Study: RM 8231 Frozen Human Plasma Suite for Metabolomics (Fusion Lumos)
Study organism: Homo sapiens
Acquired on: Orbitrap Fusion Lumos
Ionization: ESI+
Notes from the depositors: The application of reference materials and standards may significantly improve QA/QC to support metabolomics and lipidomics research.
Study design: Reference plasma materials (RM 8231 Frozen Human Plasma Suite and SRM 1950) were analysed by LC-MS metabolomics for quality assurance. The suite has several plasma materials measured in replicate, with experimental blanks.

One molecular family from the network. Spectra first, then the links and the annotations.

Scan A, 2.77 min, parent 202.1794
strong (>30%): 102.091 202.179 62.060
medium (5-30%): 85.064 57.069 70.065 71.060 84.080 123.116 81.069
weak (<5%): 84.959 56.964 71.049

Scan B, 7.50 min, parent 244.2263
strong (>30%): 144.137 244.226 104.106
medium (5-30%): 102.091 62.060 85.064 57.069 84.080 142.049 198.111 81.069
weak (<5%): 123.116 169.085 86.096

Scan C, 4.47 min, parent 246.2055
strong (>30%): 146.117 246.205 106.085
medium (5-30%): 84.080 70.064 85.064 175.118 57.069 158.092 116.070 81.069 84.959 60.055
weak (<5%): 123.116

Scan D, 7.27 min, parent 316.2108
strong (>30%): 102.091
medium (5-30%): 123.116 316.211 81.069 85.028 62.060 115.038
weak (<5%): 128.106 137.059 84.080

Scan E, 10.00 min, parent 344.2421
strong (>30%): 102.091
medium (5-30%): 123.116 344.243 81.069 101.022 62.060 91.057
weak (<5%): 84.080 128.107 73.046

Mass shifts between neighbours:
C - A: 44.026 (+C2H4O)
B - A: 42.047 (+C3H6)
E - A: 142.063 (+C7H10O3)
D - A: 114.031 (+C5H6O3)

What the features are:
A: Level 2: 4-Hydroxy-1-(2-hydroxyethyl)-2,2,6,6-tetramethylpiperidine | C11H23NO2 | [M+H]+ | CC1(C)CC(O)CC(C)(C)N1CCO
C: Ion C13H28NO3+, likely [M+H]+ of C13H27NO3; structure open. Estimated probability 0.97.
B: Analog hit: 4-Hydroxy-1-(2-hydroxyethyl)-2,2,6,6-tetramethylpiperidine | CC1(C)CC(O)CC(C)(C)N1CCO | [M+H]+ | delta +42.0470 | +C3H6. Formula C14H29NO2, [M+H]+. The scaffold is a hypothesis.
E: Ion C18H34NO5+, likely [M+H]+ of C18H33NO5; structure open.
D: Ion C16H30NO5+, likely [M+H]+ of C16H29NO5; structure open.
